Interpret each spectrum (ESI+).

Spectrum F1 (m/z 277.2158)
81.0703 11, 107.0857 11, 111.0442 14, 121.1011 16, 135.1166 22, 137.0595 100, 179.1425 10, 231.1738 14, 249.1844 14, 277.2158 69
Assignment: Ion formula C18H29O2+; adduct and structure open. Class: Fatty Acyls. RT = 14.2 min.
Annotated peaks: 81.0703 C6H9+ loss of C12H20O2 | 107.0857 C8H11+ loss of C10H18O2 | 111.0442 C6H7O2+ loss of C12H22 | 121.1011 C9H13+ loss of C9H16O2 | 135.1166 C10H15+ loss of C8H14O2 | 137.0595 C8H9O2+ loss of C10H20 | 179.1425 C12H19O+ loss of C6H10O | 231.1738 C16H23O+ loss of C2H6O | 249.1844 C16H25O2+ loss of C2H4 | 277.2158 C18H29O2+ precursor

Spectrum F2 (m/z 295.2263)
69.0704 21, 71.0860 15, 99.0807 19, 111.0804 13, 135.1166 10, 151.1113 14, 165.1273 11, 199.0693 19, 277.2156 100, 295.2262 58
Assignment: Ion formula C18H31O3+; adduct and structure open. RT = 10.4 min.
Annotated peaks: 69.0704 C5H9+ | 71.0860 C5H11+ | 99.0807 C6H11O+ loss of C12H20O2 | 111.0804 C7H11O+ loss of C11H20O2 | 135.1166 C10H15+ loss of C8H16O3 | 151.1113 C10H15O+ loss of C8H16O2 | 165.1273 C11H17O+ loss of C7H14O2 | 277.2156 C18H29O2+ loss of H2O | 295.2262 C18H31O3+ precursor

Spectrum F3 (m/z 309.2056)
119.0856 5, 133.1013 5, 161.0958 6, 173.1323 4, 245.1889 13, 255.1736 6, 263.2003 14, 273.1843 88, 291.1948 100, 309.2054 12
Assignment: Ion formula C18H29O4+; adduct and structure open. RT = 10.5 min.
Annotated peaks: 119.0856 C9H11+ loss of C9H18O4 | 133.1013 C10H13+ loss of C8H16O4 | 161.0958 C11H13O+ loss of C7H16O3 | 173.1323 C13H17+ loss of C5H12O4 | 255.1736 C18H23O+ loss of 3 H2O | 263.2003 C17H27O2+ loss of CH2O2 | 273.1843 C18H25O2+ loss of 2 H2O | 291.1948 C18H27O3+ loss of H2O | 309.2054 C18H29O4+ precursor

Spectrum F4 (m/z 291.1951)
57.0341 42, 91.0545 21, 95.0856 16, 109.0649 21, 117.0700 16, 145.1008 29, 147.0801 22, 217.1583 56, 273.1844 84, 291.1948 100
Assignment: Ion formula C18H27O3+; adduct and structure open. RT = 11.7 min.
Annotated peaks: 57.0341 C3H5O+ | 91.0545 C7H7+ | 95.0856 C7H11+ loss of C11H16O3 | 109.0649 C7H9O+ loss of C11H18O2 | 117.0700 C9H9+ loss of C9H18O3 | 145.1008 C11H13+ loss of C7H14O3 | 147.0801 C10H11O+ loss of C8H16O2 | 217.1583 C15H21O+ loss of C3H6O2 | 273.1844 C18H25O2+ loss of H2O | 291.1948 C18H27O3+ precursor

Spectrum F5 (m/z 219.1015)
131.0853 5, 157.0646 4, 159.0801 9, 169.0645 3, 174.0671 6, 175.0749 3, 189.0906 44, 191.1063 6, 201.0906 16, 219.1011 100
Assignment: Ion formula C13H15O3+; adduct and structure open. RT = 7.2 min.
Annotated peaks: 131.0853 C10H11+ loss of C3H4O3 | 157.0646 C11H9O+ loss of C2H6O2 | 159.0801 C11H11O+ loss of C2H4O2 | 169.0645 C12H9O+ loss of CH6O2 | 174.0671 C11H10O2+• | 175.0749 C11H11O2+ loss of C2H4O | 189.0906 C12H13O2+ loss of CH2O | 191.1063 C12H15O2+ loss of CO | 201.0906 C13H13O2+ loss of H2O | 219.1011 C13H15O3+ precursor

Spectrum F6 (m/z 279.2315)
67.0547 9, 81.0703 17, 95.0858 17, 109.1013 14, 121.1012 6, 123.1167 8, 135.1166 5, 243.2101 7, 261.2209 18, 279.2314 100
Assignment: Ion formula C18H31O2+; adduct and structure open. Class: Fatty Acyls. RT = 10.2 min.
Annotated peaks: 67.0547 C5H7+ | 81.0703 C6H9+ loss of C12H22O2 | 95.0858 C7H11+ loss of C11H20O2 | 109.1013 C8H13+ loss of C10H18O2 | 121.1012 C9H13+ loss of C9H18O2 | 123.1167 C9H15+ loss of C9H16O2 | 135.1166 C10H15+ loss of C8H16O2 | 243.2101 C18H27+ loss of 2 H2O | 261.2209 C18H29O+ loss of H2O | 279.2314 C18H31O2+ precursor

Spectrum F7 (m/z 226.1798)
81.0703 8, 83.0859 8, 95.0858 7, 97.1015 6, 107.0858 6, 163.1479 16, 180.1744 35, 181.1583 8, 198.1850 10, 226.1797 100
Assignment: Ion formula C13H24NO2+; adduct and structure open. RT = 10.2 min.
Annotated peaks: 81.0703 C6H9+ loss of C7H15NO2 | 83.0859 C6H11+ loss of C7H13NO2 | 95.0858 C7H11+ loss of C6H13NO2 | 97.1015 C7H13+ loss of C6H11NO2 | 107.0858 C8H11+ loss of C5H13NO2 | 163.1479 C12H19+ loss of CH5NO2 | 180.1744 C12H22N+ loss of CH2O2 | 181.1583 C12H21O+ loss of CH3NO | 198.1850 C12H24NO+ loss of CO | 226.1797 C13H24NO2+ precursor

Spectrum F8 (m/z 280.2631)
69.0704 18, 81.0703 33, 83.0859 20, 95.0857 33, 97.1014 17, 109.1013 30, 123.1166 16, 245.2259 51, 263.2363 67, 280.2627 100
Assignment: Ion formula C18H34NO+; adduct and structure open. RT = 14.2 min.
Annotated peaks: 69.0704 C5H9+ | 81.0703 C6H9+ loss of C12H25NO | 83.0859 C6H11+ loss of C12H23NO | 95.0857 C7H11+ loss of C11H23NO | 97.1014 C7H13+ loss of C11H21NO | 109.1013 C8H13+ loss of C10H21NO | 123.1166 C9H15+ loss of C9H19NO | 245.2259 C18H29+ loss of H2O + NH3 | 263.2363 C18H31O+ loss of NH3 | 280.2627 C18H34NO+ precursor

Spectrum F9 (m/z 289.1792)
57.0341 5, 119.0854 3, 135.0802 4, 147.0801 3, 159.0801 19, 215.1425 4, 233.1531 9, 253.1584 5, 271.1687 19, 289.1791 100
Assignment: Ion formula C18H25O3+; adduct and structure open. RT = 12.2 min.
Annotated peaks: 57.0341 C3H5O+ | 119.0854 C9H11+ loss of C9H14O3 | 135.0802 C9H11O+ loss of C9H14O2 | 147.0801 C10H11O+ loss of C8H14O2 | 159.0801 C11H11O+ loss of C7H14O2 | 215.1425 C15H19O+ loss of C3H6O2 | 233.1531 C15H21O2+ loss of C3H4O | 253.1584 C18H21O+ loss of 2 H2O | 271.1687 C18H23O2+ loss of H2O | 289.1791 C18H25O3+ precursor

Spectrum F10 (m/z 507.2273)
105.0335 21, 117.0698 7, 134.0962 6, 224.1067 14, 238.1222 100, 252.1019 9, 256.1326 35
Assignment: Putatively Asperphenamate (C32H30N2O4, [M+H]+): O=C(NC(COC(=O)C(Cc1ccccc1)NC(=O)c1ccccc1)Cc1ccccc1)c1ccccc1. Belongs to Carboxylic acids and derivatives. RT = 14.5 min.
Annotated peaks: 105.0335 C7H5O+ benzoyl | 117.0698 C9H9+ | 134.0962 C9H12N+ | 224.1067 C15H14NO+ (piece *C(Cc1ccccc1)NC(=O)c1ccccc1) | 238.1222 C16H16NO+ (piece *CC(Cc1ccccc1)NC(=O)c1ccccc1) | 252.1019 C16H14NO2+ | 256.1326 C16H18NO2+

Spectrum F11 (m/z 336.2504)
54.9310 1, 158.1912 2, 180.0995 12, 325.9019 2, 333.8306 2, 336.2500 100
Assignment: Unknown. RT = 13.4 min

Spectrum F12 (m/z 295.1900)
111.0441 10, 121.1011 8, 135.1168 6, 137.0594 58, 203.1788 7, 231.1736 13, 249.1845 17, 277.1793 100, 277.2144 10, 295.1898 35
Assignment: C17H27O4+; most likely C17H26O4 as [M+H]+. No structure assigned. RT = 11.9 min.
Annotated peaks: 111.0441 C6H7O2+ loss of C11H20O2 | 121.1011 C9H13+ loss of C8H14O4 | 135.1168 C10H15+ loss of C7H12O4 | 137.0594 C8H9O2+ loss of C9H18O2 | 203.1788 C15H23+ loss of C2H4O4 | 231.1736 C16H23O+ loss of CH2O2 + H2O | 249.1845 C16H25O2+ loss of CH2O2 | 277.1793 C17H25O3+ loss of H2O | 295.1898 C17H27O4+ precursor

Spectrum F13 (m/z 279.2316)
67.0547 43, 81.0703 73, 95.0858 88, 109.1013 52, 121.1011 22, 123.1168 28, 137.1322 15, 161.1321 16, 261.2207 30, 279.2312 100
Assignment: Ion formula C18H31O2+; adduct and structure open. Class: Fatty Acyls. RT = 11.4 min.
Annotated peaks: 67.0547 C5H7+ | 81.0703 C6H9+ loss of C12H22O2 | 95.0858 C7H11+ loss of C11H20O2 | 109.1013 C8H13+ loss of C10H18O2 | 121.1011 C9H13+ loss of C9H18O2 | 123.1168 C9H15+ loss of C9H16O2 | 137.1322 C10H17+ loss of C8H14O2 | 161.1321 C12H17+ loss of C6H14O2 | 261.2207 C18H29O+ loss of H2O | 279.2312 C18H31O2+ precursor

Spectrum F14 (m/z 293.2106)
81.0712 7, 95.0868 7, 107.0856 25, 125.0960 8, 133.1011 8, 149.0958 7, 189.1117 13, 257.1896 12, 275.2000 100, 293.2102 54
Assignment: Ion formula C18H29O3+; adduct and structure open. RT = 9.9 min.
Annotated peaks: 107.0856 C8H11+ loss of C10H18O3 | 125.0960 C8H13O+ loss of C10H16O2 | 133.1011 C10H13+ loss of C8H16O3 | 149.0958 C10H13O+ loss of C8H16O2 | 257.1896 C18H25O+ loss of 2 H2O | 275.2000 C18H27O2+ loss of H2O | 293.2102 C18H29O3+ precursor

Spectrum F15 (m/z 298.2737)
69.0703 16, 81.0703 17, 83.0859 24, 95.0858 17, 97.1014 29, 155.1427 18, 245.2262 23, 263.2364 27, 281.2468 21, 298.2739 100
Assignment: Ion formula C18H36NO2+; adduct and structure open. RT = 13.2 min.
Annotated peaks: 69.0703 C5H9+ | 81.0703 C6H9+ | 83.0859 C6H11+ | 95.0858 C7H11+ | 97.1014 C7H13+ | 155.1427 C10H19O+ loss of C8H17NO | 245.2262 C18H29+ loss of 2 H2O + NH3 | 263.2364 C18H31O+ loss of H2O + NH3 | 281.2468 C18H33O2+ loss of NH3 | 298.2739 C18H36NO2+ precursor

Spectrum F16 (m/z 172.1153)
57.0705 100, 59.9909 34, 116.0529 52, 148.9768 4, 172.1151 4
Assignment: C9H18NS+; most likely C9H17NS as [M+H]+. No structure assigned. RT = 14.0 min.
Structure candidates for C9H17NS [M+H]+, most likely first: 14% 1-isothiocyanato-2,4,4-trimethylpentane, CC(CN=C=S)CC(C)(C)C | 7% CC(C)CCCCCN=C=S (in silico) | 5% 1-isothiocyanatooctane, CCCCCCCCN=C=S | 74% other
Annotated peaks: 57.0705 C4H9+ loss of C5H9NS | 59.9909 CH2NS+ loss of C8H16 | 116.0529 C5H10NS+ loss of C4H8 | 172.1151 C9H18NS+ precursor

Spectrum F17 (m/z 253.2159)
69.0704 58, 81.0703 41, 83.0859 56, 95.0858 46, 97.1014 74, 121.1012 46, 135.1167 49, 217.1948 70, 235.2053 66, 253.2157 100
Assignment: Ion formula C16H29O2+; adduct and structure open. Class: Fatty Acyls. RT = 13.2 min.
Annotated peaks: 69.0704 C5H9+ loss of C11H20O2 | 81.0703 C6H9+ loss of C10H20O2 | 83.0859 C6H11+ loss of C10H18O2 | 95.0858 C7H11+ loss of C9H18O2 | 97.1014 C7H13+ loss of C9H16O2 | 121.1012 C9H13+ loss of C7H16O2 | 135.1167 C10H15+ loss of C6H14O2 | 217.1948 C16H25+ loss of 2 H2O | 235.2053 C16H27O+ loss of H2O | 253.2157 C16H29O2+ precursor

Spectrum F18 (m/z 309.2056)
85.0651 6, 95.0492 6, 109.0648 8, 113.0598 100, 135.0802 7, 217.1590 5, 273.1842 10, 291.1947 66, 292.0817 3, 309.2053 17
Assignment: Ion formula C18H29O4+; adduct and structure open. RT = 12.9 min.
Structure candidates for C18H28O4 [M+H]+, most likely first: 11% 9-L1-PhytoP (LMFA02030005), CCC1=C(C=CC(O)CCCCCCCC(=O)O)CCC1=O | 89% other
Annotated peaks: 85.0651 C5H9O+ | 95.0492 C6H7O+ | 109.0648 C7H9O+ | 113.0598 C6H9O2+ loss of C12H20O2 | 135.0802 C9H11O+ loss of C9H18O3 | 217.1590 C15H21O+ loss of C3H8O3 | 273.1842 C18H25O2+ loss of 2 H2O | 291.1947 C18H27O3+ loss of H2O | 309.2053 C18H29O4+ precursor

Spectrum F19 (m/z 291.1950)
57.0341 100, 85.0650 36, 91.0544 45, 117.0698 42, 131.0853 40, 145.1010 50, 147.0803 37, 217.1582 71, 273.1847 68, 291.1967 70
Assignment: Ion formula C18H27O3+; adduct and structure open. RT = 14.4 min.
Annotated peaks: 57.0341 C3H5O+ | 85.0650 C5H9O+ | 91.0544 C7H7+ | 117.0698 C9H9+ loss of C9H18O3 | 131.0853 C10H11+ loss of C8H16O3 | 145.1010 C11H13+ loss of C7H14O3 | 147.0803 C10H11O+ loss of C8H16O2 | 217.1582 C15H21O+ loss of C3H6O2 | 273.1847 C18H25O2+ loss of H2O | 291.1967 C18H27O3+ precursor

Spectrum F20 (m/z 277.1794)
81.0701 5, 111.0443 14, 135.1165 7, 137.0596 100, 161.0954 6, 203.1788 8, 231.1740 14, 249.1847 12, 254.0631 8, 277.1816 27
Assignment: Ion formula C17H25O3+; adduct and structure open. RT = 13.9 min.
Annotated peaks: 81.0701 C6H9+ loss of C11H16O3 | 111.0443 C6H7O2+ loss of C11H18O | 135.1165 C10H15+ loss of C7H10O3 | 137.0596 C8H9O2+ loss of C9H16O | 161.0954 C11H13O+ loss of C6H12O2 | 203.1788 C15H23+ loss of C2H2O3 | 231.1740 C16H23O+ loss of CH2O2 | 249.1847 C16H25O2+ loss of CO | 277.1816 C17H25O3+ precursor

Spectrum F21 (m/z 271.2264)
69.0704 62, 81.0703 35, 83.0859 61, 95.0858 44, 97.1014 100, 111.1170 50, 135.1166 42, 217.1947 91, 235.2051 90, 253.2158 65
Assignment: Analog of 16-hydroxypalmitic acid (O=C(O)CCCCCCCCCCCCCCCO); mass difference -2.0157, -H2. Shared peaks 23, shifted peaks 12. That gives C16H30O3 ([M+H]+). Probably two fewer hydrogens (one more ring or double bond); the site is not known. The formula is firmer than the structure. RT = 10.7 min.
Annotated peaks: 69.0704 C5H9+ | 81.0703 C6H9+ loss of C10H22O3 | 83.0859 C6H11+ loss of C10H20O3 | 95.0858 C7H11+ loss of C9H20O3 | 97.1014 C7H13+ loss of C9H18O3 | 111.1170 C8H15+ loss of C8H16O3 | 135.1166 C10H15+ loss of C6H16O3 | 217.1947 C16H25+ loss of 3 H2O | 235.2051 C16H27O+ loss of 2 H2O | 253.2158 C16H29O2+ loss of H2O

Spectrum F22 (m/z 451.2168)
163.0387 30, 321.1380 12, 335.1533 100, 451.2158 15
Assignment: Not annotated. RT = 13.0 min

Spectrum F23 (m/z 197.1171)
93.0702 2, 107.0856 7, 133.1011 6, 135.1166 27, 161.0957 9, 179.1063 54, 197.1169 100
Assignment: Level 2: Loliolide | C11H16O3 | [M+H]+ | CC1(C)CC(O)CC2(C)OC(=O)C=C12. Compound class: Organoheterocyclic compounds > Benzofurans. RT = 7.3 min.
Annotated peaks: 93.0702 C7H9+ loss of C4H8O3 | 107.0856 C8H11+ loss of C3H6O3 | 133.1011 C10H13+ loss of CH2O2 + H2O | 135.1166 C10H15+ loss of CH2O3 | 161.0957 C11H13O+ loss of 2 H2O | 179.1063 C11H15O2+ loss of H2O | 197.1169 C11H17O3+ precursor

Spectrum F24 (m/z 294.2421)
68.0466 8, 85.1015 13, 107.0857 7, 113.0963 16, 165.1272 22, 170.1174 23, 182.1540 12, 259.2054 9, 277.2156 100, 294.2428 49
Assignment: Ion formula C18H32NO2+; adduct and structure open. RT = 12.1 min.
Annotated peaks: 85.1015 C6H13+ | 107.0857 C8H11+ loss of C10H21NO2 | 113.0963 C7H13O+ loss of C11H19NO | 165.1272 C11H17O+ loss of C7H15NO | 170.1174 C9H16NO2+ loss of C9H16 | 182.1540 C11H20NO+ loss of C7H12O | 259.2054 C18H27O+ loss of H2O + NH3 | 277.2156 C18H29O2+ loss of NH3 | 294.2428 C18H32NO2+ precursor

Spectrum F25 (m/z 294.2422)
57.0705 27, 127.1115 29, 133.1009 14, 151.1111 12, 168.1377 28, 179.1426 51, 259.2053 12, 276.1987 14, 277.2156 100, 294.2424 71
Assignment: Ion formula C18H32NO2+; adduct and structure open. RT = 12.5 min.
Annotated peaks: 57.0705 C4H9+ | 127.1115 C8H15O+ loss of C10H17NO | 133.1009 C10H13+ loss of C8H19NO2 | 151.1111 C10H15O+ loss of C8H17NO | 168.1377 C10H18NO+ loss of C8H14O | 179.1426 C12H19O+ loss of C6H13NO | 259.2053 C18H27O+ loss of H2O + NH3 | 277.2156 C18H29O2+ loss of NH3 | 294.2424 C18H32NO2+ precursor

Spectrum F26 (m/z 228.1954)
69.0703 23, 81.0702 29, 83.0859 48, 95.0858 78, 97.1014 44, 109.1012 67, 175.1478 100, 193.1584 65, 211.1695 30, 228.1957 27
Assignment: Ion formula C13H26NO2+; adduct and structure open. Class: Fatty Acyls. RT = 11.3 min.
Annotated peaks: 69.0703 C5H9+ loss of C8H17NO2 | 81.0702 C6H9+ loss of C7H17NO2 | 83.0859 C6H11+ loss of C7H15NO2 | 95.0858 C7H11+ loss of C6H15NO2 | 97.1014 C7H13+ loss of C6H13NO2 | 109.1012 C8H13+ loss of C5H13NO2 | 175.1478 C13H19+ loss of 2 H2O + NH3 | 193.1584 C13H21O+ loss of H2O + NH3 | 211.1695 C13H23O2+ loss of NH3 | 228.1957 C13H26NO2+ precursor

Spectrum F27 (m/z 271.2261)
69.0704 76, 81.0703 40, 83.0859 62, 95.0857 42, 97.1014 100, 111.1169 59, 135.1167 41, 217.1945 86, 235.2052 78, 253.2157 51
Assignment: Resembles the [M+H]+ spectrum of 16-hydroxypalmitic acid (O=C(O)CCCCCCCCCCCCCCCO, m/z 273.2424); the precursor differs by -H2. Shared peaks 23, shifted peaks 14. So [M+H]+ of C16H30O3. Most simply two fewer hydrogens (one more ring or double bond), position undetermined. The scaffold is a hypothesis. RT = 13.2 min.
Annotated peaks: 69.0704 C5H9+ | 81.0703 C6H9+ loss of C10H22O3 | 83.0859 C6H11+ loss of C10H20O3 | 95.0857 C7H11+ loss of C9H20O3 | 97.1014 C7H13+ loss of C9H18O3 | 111.1169 C8H15+ loss of C8H16O3 | 135.1167 C10H15+ loss of C6H16O3 | 217.1945 C16H25+ loss of 3 H2O | 235.2052 C16H27O+ loss of 2 H2O | 253.2157 C16H29O2+ loss of H2O

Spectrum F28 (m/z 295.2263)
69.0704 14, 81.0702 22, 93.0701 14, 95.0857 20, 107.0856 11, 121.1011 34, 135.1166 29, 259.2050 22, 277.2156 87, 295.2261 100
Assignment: Ion formula C18H31O3+; adduct and structure open. RT = 9.8 min.
Annotated peaks: 69.0704 C5H9+ | 81.0702 C6H9+ | 93.0701 C7H9+ | 95.0857 C7H11+ | 107.0856 C8H11+ loss of C10H20O3 | 121.1011 C9H13+ loss of C9H18O3 | 135.1166 C10H15+ loss of C8H16O3 | 259.2050 C18H27O+ loss of 2 H2O | 277.2156 C18H29O2+ loss of H2O | 295.2261 C18H31O3+ precursor

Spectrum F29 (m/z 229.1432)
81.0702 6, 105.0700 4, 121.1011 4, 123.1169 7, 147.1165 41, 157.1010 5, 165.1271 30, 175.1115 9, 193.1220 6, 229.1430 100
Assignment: Level 3: C12H20O4 | [M+H]+ | FA 12:2;O2 or isomer. The places of the oxygens and of any double bond are not determined. (fatty acid). RT = 9.7 min.
Annotated peaks: 81.0702 C6H9+ loss of C6H12O4 | 105.0700 C8H9+ loss of C4H12O4 | 121.1011 C9H13+ loss of C3H8O4 | 123.1169 C9H15+ loss of C3H6O4 | 147.1165 C11H15+ loss of CH6O4 | 157.1010 C12H13+ loss of H8O4 | 165.1271 C11H17O+ loss of CH2O2 + H2O | 175.1115 C12H15O+ loss of 3 H2O | 193.1220 C12H17O2+ loss of 2 H2O | 229.1430 C12H21O4+ precursor

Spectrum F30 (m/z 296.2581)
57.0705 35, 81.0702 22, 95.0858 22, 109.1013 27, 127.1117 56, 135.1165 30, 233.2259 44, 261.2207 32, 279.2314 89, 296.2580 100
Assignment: Ion formula C18H34NO2+; adduct and structure open. RT = 11.5 min.
Annotated peaks: 57.0705 C4H9+ | 81.0702 C6H9+ | 95.0858 C7H11+ | 109.1013 C8H13+ loss of C10H21NO2 | 127.1117 C8H15O+ loss of C10H19NO | 135.1165 C10H15+ loss of C8H19NO2 | 233.2259 C17H29+ loss of CH5NO2 | 261.2207 C18H29O+ loss of H2O + NH3 | 279.2314 C18H31O2+ loss of NH3 | 296.2580 C18H34NO2+ precursor

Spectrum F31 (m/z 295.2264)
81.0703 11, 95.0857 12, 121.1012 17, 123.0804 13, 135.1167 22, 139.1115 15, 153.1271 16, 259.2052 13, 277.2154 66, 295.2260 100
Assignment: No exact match. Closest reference: FA 18:2;O3 ([M+H-2H2O]+ 293.2111), shifted by +2.0157 (+H2). (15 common, 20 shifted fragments) Ion formula C18H31O3+. Suggests two more hydrogens (a reduced form). Treat the relationship as a lead only. RT = 10.8 min.
Annotated peaks: 81.0703 C6H9+ | 95.0857 C7H11+ | 121.1012 C9H13+ loss of C9H18O3 | 123.0804 C8H11O+ loss of C10H20O2 | 135.1167 C10H15+ loss of C8H16O3 | 139.1115 C9H15O+ loss of C9H16O2 | 153.1271 C10H17O+ loss of C8H14O2 | 259.2052 C18H27O+ loss of 2 H2O | 277.2154 C18H29O2+ loss of H2O | 295.2260 C18H31O3+ precursor

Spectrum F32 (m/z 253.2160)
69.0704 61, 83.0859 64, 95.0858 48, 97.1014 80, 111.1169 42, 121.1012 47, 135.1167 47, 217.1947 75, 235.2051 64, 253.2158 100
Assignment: Ion formula C16H29O2+; adduct and structure open. Class: Fatty Acyls. RT = 10.7 min.
Annotated peaks: 69.0704 C5H9+ loss of C11H20O2 | 83.0859 C6H11+ loss of C10H18O2 | 95.0858 C7H11+ loss of C9H18O2 | 97.1014 C7H13+ loss of C9H16O2 | 111.1169 C8H15+ loss of C8H14O2 | 121.1012 C9H13+ loss of C7H16O2 | 135.1167 C10H15+ loss of C6H14O2 | 217.1947 C16H25+ loss of 2 H2O | 235.2051 C16H27O+ loss of H2O | 253.2158 C16H29O2+ precursor

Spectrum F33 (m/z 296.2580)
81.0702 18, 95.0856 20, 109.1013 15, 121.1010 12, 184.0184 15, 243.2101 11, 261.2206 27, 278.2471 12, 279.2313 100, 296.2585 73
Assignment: Ion formula C18H34NO2+; adduct and structure open. RT = 13.2 min.
Annotated peaks: 81.0702 C6H9+ | 95.0856 C7H11+ | 109.1013 C8H13+ loss of C10H21NO2 | 121.1010 C9H13+ loss of C9H21NO2 | 243.2101 C18H27+ loss of 2 H2O + NH3 | 261.2206 C18H29O+ loss of H2O + NH3 | 278.2471 C18H32NO+ loss of H2O | 279.2313 C18H31O2+ loss of NH3 | 296.2585 C18H34NO2+ precursor

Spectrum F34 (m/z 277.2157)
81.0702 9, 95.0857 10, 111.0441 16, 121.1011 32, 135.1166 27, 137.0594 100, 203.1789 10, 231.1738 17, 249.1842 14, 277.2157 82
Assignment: Ion formula C18H29O2+; adduct and structure open. RT = 11.9 min.
Annotated peaks: 81.0702 C6H9+ loss of C12H20O2 | 95.0857 C7H11+ loss of C11H18O2 | 111.0441 C6H7O2+ loss of C12H22 | 121.1011 C9H13+ loss of C9H16O2 | 135.1166 C10H15+ loss of C8H14O2 | 137.0594 C8H9O2+ loss of C10H20 | 203.1789 C15H23+ loss of C3H6O2 | 231.1738 C16H23O+ loss of C2H6O | 249.1842 C16H25O2+ loss of C2H4 | 277.2157 C18H29O2+ precursor

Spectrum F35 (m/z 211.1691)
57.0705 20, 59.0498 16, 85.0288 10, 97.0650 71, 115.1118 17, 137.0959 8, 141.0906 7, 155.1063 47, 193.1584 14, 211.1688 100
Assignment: Ion formula C13H23O2+; adduct and structure open. Class: Organooxygen compounds. RT = 14.1 min.
Annotated peaks: 57.0705 C4H9+ loss of C9H14O2 | 59.0498 C3H7O+ loss of C10H16O | 85.0288 C4H5O2+ loss of C9H18 | 97.0650 C6H9O+ loss of C7H14O | 115.1118 C7H15O+ loss of C6H8O | 137.0959 C9H13O+ loss of C4H10O | 141.0906 C8H13O2+ loss of C5H10 | 155.1063 C9H15O2+ loss of C4H8 | 193.1584 C13H21O+ loss of H2O | 211.1688 C13H23O2+ precursor

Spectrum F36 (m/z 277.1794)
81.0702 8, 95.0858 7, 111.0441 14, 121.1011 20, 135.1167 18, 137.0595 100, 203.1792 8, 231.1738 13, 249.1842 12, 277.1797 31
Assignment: Ion formula C17H25O3+; adduct and structure open. RT = 11.9 min.
Annotated peaks: 81.0702 C6H9+ loss of C11H16O3 | 95.0858 C7H11+ loss of C10H14O3 | 111.0441 C6H7O2+ loss of C11H18O | 121.1011 C9H13+ loss of C8H12O3 | 135.1167 C10H15+ loss of C7H10O3 | 137.0595 C8H9O2+ loss of C9H16O | 203.1792 C15H23+ loss of C2H2O3 | 231.1738 C16H23O+ loss of CH2O2 | 249.1842 C16H25O2+ loss of CO | 277.1797 C17H25O3+ precursor

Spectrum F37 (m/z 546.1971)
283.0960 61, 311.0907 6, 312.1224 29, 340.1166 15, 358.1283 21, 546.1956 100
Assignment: No annotation. RT = 7.0 min

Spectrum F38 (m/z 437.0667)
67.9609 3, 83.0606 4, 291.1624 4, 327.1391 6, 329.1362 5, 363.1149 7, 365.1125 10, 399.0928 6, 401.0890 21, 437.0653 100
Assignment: Unknown. RT = 13.0 min

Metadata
Species: Solanum
Mass spectrometer: Q Exactive Plus
Preparation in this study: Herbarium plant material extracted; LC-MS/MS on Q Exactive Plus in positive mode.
Sample: material: herbarium plant specimen; method: positive mode, Q Exactive Plus
Project: RFA Herbarium Solanum samples 2018
